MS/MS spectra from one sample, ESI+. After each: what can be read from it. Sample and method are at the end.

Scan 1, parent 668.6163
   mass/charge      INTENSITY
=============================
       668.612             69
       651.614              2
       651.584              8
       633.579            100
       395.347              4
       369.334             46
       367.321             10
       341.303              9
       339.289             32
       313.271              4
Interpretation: Lipid: DG 18:1_20:0 (C41H78O5, [M+NH4]+). Chain lengths come from the fragments; sn-positions and double-bond positions are open. Observed at 533 s.
Assigned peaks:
- 668.612 precursor
- 633.579 C41H77O4+ loss of H2O + NH3
- 369.334 C23H45O3+
- 367.321 C23H43O3+
- 341.303 C21H41O3+
- 339.289 C21H39O3+

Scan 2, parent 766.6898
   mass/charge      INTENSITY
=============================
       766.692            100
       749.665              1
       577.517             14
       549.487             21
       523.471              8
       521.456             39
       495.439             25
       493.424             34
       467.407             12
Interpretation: Level 3: TG 44:1 | C47H88O6 | [M+NH4]+. Sum composition; the individual chains are not resolved. Observed at 587 s.
Assigned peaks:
- 766.692 precursor
- 577.517 C37H69O4+
- 549.487 C35H65O4+
- 523.471 C33H63O4+
- 521.456 C33H61O4+
- 495.439 C31H59O4+
- 493.424 C31H57O4+
- 467.407 C29H55O4+

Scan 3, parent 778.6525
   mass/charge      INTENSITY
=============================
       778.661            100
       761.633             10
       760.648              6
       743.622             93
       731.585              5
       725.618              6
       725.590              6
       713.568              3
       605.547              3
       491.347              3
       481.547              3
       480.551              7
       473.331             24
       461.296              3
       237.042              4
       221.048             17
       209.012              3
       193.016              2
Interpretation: No annotation. Observed at 572 s.

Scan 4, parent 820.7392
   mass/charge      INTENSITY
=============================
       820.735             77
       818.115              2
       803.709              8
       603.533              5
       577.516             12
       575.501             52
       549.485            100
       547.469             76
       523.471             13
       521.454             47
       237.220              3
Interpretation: triacylglycerol; TG 48:2; C51H94O6; [M+NH4]+. Only the total of carbons and double bonds is known. Observed at 605 s.
Assigned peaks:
- 820.735 precursor
- 803.709 C51H95O6+ loss of NH3
- 603.533 C39H71O4+
- 577.516 C37H69O4+
- 575.501 C37H67O4+
- 549.485 C35H65O4+
- 547.469 C35H63O4+
- 523.471 C33H63O4+
- 521.454 C33H61O4+

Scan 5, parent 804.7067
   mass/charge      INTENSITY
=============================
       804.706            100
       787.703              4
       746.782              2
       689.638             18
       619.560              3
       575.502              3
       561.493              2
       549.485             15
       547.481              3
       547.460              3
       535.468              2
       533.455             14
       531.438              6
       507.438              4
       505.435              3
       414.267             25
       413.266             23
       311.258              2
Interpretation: [M+NH4]+ of TG 47:3, C50H90O6 (rule-based lipid annotation). Observed at 587 s.
Assigned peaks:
- 804.706 precursor
- 787.703 C50H93NO5+•
- 575.502 C37H67O4+
- 549.485 C35H65O4+
- 547.460 C34H61NO4+•
- 533.455 C34H61O4+
- 531.438 C34H59O4+
- 507.438 C32H59O4+
- 413.266 C26H37O4+
- 311.258 C19H35O3+

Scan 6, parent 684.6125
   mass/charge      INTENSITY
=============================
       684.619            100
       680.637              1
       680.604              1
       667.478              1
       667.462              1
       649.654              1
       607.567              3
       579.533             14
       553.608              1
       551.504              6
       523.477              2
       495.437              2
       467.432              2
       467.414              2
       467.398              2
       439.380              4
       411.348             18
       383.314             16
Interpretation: triacylglycerol; TG 38:0; C41H78O6; [M+NH4]+. Observed at 552 s.
Assigned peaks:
- 684.619 precursor
- 607.567 C39H75O4+ loss of C2H7NO2
- 579.533 C37H71O4+
- 551.504 C35H67O4+
- 495.437 C31H59O4+
- 439.380 C27H51O4+
- 411.348 C25H47O4+
- 383.314 C23H43O4+

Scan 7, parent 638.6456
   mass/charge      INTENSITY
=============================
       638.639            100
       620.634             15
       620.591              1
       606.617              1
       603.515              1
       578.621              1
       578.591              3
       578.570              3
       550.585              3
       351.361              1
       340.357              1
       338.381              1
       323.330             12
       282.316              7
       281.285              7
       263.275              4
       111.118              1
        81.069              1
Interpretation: Likely formula C41H83NO3 ([M+H]+, ion C41H84NO3+). Observed at 604 s.
Assigned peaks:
- 638.639 precursor
- 620.634 C41H82NO2+ loss of H2O
- 606.617 C40H80NO2+ loss of CH4O
- 578.621 C39H80NO+ loss of C2H4O2
- 351.361 C24H47O+
- 340.357 C22H46NO+
- 323.330 C22H43O+
- 282.316 C19H40N+
- 281.285 C19H37O+
- 263.275 C19H35+
- 81.069 C6H9+

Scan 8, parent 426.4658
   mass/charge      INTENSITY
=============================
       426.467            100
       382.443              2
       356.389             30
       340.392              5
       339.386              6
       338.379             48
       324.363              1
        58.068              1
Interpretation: Ion formula C28H60NO+; adduct and structure open. Class: Organonitrogen compounds. Observed at 566 s.
Assigned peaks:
- 426.467 precursor
- 382.443 C26H56N+ loss of C2H4O
- 356.389 C23H50NO+ loss of C5H10
- 340.392 C23H50N+ loss of C5H10O
- 338.379 C23H48N+ loss of C5H12O

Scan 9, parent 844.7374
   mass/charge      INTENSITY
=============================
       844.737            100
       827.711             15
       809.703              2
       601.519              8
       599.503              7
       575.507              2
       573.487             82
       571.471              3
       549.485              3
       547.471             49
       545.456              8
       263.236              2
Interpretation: Lipid: TG 50:4 (C53H94O6, [M+NH4]+). Sum composition; the individual chains are not resolved. Observed at 595 s.
Assigned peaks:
- 844.737 precursor
- 827.711 C53H95O6+ loss of NH3
- 601.519 C39H69O4+
- 599.503 C39H67O4+
- 573.487 C37H65O4+
- 547.471 C35H63O4+
- 545.456 C35H61O4+

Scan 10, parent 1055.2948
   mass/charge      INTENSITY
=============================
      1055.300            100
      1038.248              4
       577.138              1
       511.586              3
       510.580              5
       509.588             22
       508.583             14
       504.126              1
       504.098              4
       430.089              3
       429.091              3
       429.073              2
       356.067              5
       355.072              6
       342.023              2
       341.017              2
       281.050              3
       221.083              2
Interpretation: Unknown. Observed at 596 s.

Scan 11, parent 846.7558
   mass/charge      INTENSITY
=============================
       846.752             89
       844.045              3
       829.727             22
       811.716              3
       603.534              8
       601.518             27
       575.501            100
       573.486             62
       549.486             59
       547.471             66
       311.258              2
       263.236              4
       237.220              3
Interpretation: Lipid: TG 50:3 (C53H96O6, [M+NH4]+). Observed at 608 s.
Assigned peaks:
- 846.752 precursor
- 829.727 C53H97O6+ loss of NH3
- 603.534 C39H71O4+
- 601.518 C39H69O4+
- 575.501 C37H67O4+
- 573.486 C37H65O4+
- 549.486 C35H65O4+
- 547.471 C35H63O4+

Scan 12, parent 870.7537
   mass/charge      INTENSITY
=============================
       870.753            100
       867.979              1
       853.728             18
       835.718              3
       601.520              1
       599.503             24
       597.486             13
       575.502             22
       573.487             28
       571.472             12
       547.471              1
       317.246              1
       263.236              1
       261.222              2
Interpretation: Lipid: TG 52:5 (C55H96O6, [M+NH4]+). Sum composition; the individual chains are not resolved. Observed at 601 s.
Assigned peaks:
- 870.753 precursor
- 853.728 C55H97O6+ loss of NH3
- 835.718 C55H95O5+ loss of H2O + NH3
- 601.520 C39H69O4+
- 599.503 C39H67O4+
- 597.486 C39H65O4+
- 575.502 C37H67O4+
- 573.487 C37H65O4+
- 571.472 C37H63O4+
- 261.222 C18H29O+

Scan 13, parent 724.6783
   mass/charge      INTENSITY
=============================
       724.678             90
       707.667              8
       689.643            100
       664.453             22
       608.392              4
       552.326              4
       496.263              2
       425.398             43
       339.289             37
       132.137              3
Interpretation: Head-group and chain ions give diacylglycerol: DG 18:1_24:0, C45H86O5, [M+NH4]+. Observed at 582 s.
Assigned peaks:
- 724.678 precursor
- 689.643 C45H85O4+ loss of H2O + NH3
- 425.398 C27H53O3+
- 339.289 C21H39O3+

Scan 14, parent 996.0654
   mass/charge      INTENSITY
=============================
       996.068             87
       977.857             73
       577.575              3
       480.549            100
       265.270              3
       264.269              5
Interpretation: Unassigned. Observed at 572 s.

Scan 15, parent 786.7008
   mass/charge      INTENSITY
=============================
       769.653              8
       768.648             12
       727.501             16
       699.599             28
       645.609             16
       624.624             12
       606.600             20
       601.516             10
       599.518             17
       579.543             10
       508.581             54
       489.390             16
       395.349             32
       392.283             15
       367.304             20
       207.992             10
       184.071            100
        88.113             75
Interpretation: Unknown. Observed at 545 s.

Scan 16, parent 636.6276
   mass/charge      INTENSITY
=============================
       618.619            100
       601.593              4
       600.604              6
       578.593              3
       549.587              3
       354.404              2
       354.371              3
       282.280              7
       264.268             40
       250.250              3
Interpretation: ceramide; Cer 18:1;O2/23:0; C41H81NO3; [M+H]+. Double-bond positions are not determined. Observed at 524 s.
Assigned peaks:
- 618.619 C41H80NO2+ loss of H2O
- 601.593 C41H77O2+ loss of H2O + NH3
- 600.604 C41H78NO+ loss of 2 H2O
- 282.280 C18H36NO+
- 264.268 C18H34N+

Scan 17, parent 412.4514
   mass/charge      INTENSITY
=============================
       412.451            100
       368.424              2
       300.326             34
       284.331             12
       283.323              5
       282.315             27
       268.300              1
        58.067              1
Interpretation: Likely formula C27H58NO ([M]+, ion C27H58NO+). Class: Organonitrogen compounds. Observed at 546 s.
Assigned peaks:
- 412.451 precursor
- 368.424 C25H54N+ loss of C2H4O
- 300.326 C19H42NO+
- 284.331 C19H42N+
- 282.315 C19H40N+

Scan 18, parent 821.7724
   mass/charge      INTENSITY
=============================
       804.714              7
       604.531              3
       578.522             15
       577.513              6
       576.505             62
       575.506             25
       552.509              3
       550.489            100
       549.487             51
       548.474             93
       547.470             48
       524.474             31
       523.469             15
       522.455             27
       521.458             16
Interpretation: Unknown. Observed at 610 s.

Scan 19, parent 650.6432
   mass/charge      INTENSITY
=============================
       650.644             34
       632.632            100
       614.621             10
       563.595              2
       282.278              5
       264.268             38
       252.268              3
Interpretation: Level 3: Cer 18:1;O2/24:0 | C42H83NO3 | [M+H]+. Double-bond positions are not determined. Observed at 536 s.
Assigned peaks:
- 650.644 precursor
- 632.632 C42H82NO2+ loss of H2O
- 614.621 C42H80NO+ loss of 2 H2O
- 282.278 C18H36NO+
- 264.268 C18H34N+

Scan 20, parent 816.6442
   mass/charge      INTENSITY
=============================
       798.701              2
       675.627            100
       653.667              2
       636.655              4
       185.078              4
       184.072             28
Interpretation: The ion is best explained as C46H91NO8P+. Observed at 521 s.
Assigned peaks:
- 675.627 C44H83O4+
- 184.072 C9H12O4+•

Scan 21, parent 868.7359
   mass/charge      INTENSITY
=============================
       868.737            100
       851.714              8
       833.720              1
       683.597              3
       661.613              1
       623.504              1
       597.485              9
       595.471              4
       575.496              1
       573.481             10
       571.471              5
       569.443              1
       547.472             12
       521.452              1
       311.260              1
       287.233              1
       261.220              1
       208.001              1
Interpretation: [M+NH4]+ of TG 52:6, C55H94O6 (rule-based lipid annotation). Observed at 590 s.
Assigned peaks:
- 868.737 precursor
- 851.714 C55H95O6+ loss of NH3
- 683.597 C45H79O4+
- 661.613 C43H81O4+
- 623.504 C41H67O4+
- 597.485 C39H65O4+
- 595.471 C39H63O4+
- 571.471 C37H63O4+
- 547.472 C35H63O4+
- 261.220 C18H29O+

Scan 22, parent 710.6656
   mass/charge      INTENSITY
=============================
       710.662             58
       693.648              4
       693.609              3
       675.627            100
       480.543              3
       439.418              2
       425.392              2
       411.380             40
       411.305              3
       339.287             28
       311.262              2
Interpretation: Fragments are those of a diacylglycerol. Mass fits DG 18:1_23:0, C44H84O5, as [M+NH4]+. Observed at 569 s.
Assigned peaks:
- 710.662 precursor
- 675.627 C44H83O4+ loss of H2O + NH3

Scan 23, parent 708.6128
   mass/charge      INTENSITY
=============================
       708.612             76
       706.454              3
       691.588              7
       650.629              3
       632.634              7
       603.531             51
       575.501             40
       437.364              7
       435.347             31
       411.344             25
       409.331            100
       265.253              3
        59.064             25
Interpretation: Lipid: TG 40:2 (C43H78O6, [M+NH4]+). Observed at 533 s.
Assigned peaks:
- 708.612 precursor
- 691.588 C43H79O6+ loss of NH3
- 603.531 C39H71O4+
- 575.501 C37H67O4+
- 437.364 C27H49O4+
- 435.347 C27H47O4+
- 411.344 C25H47O4+
- 409.331 C25H45O4+

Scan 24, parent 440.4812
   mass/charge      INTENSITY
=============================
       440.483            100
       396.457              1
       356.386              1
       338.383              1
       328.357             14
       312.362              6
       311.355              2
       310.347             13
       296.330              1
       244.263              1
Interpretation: Ion formula C29H62NO+; adduct and structure open. Observed at 576 s.
Assigned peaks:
- 440.483 precursor
- 396.457 C27H58N+ loss of C2H4O
- 328.357 C21H46NO+
- 312.362 C21H46N+
- 310.347 C21H44N+
- 244.263 C15H34NO+

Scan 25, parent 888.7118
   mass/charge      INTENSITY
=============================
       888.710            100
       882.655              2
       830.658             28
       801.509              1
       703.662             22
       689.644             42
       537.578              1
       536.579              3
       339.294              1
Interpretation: Unknown. Observed at 531 s.

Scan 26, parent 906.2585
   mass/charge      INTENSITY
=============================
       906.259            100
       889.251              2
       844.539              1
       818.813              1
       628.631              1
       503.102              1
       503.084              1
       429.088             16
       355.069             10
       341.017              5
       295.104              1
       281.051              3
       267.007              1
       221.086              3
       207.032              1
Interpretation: Unassigned. Observed at 562 s.

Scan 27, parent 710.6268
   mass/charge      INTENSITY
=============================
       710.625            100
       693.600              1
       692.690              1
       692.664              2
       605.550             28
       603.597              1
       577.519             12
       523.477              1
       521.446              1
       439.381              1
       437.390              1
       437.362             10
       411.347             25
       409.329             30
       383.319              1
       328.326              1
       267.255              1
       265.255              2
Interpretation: Level 3: TG 40:1 | C43H80O6 | [M+NH4]+. Only the total of carbons and double bonds is known. Observed at 555 s.
Assigned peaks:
- 710.625 precursor
- 605.550 C39H73O4+
- 577.519 C37H69O4+
- 437.362 C27H49O4+
- 411.347 C25H47O4+
- 409.329 C25H45O4+

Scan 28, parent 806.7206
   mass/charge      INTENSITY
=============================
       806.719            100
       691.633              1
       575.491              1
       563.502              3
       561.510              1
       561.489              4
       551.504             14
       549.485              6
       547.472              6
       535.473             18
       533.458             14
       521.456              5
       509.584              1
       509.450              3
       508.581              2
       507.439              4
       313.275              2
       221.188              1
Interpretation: Lipid: TG 47:2 (C50H92O6, [M+NH4]+). Observed at 600 s.
Assigned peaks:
- 806.719 precursor
- 691.633 C48H83O2+
- 563.502 C36H67O4+
- 561.510 C33H69O6+
- 561.489 C36H65O4+
- 551.504 C35H67O4+
- 549.485 C35H65O4+
- 547.472 C35H63O4+
- 535.473 C34H63O4+
- 533.458 C34H61O4+
- 521.456 C33H61O4+
- 508.581 C35H74N+
- 507.439 C32H59O4+

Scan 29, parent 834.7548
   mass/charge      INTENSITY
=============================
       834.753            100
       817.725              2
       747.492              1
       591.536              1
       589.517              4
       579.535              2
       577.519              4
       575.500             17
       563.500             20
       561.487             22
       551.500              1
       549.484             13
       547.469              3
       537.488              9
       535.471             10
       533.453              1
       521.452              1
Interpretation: Lipid: TG 49:2 (C52H96O6, [M+NH4]+). Observed at 615 s.
Assigned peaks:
- 834.753 precursor
- 817.725 C52H97O6+ loss of NH3
- 589.517 C38H69O4+
- 579.535 C37H71O4+
- 577.519 C37H69O4+
- 575.500 C37H67O4+
- 563.500 C36H67O4+
- 561.487 C36H65O4+
- 549.484 C35H65O4+
- 547.469 C35H63O4+
- 537.488 C34H65O4+
- 535.471 C34H63O4+

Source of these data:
Organism: Mus musculus
Treatment: control diet
Material: dorsal root ganglia
Time: 16 weeks of age
Strain: C57BL/6
Title: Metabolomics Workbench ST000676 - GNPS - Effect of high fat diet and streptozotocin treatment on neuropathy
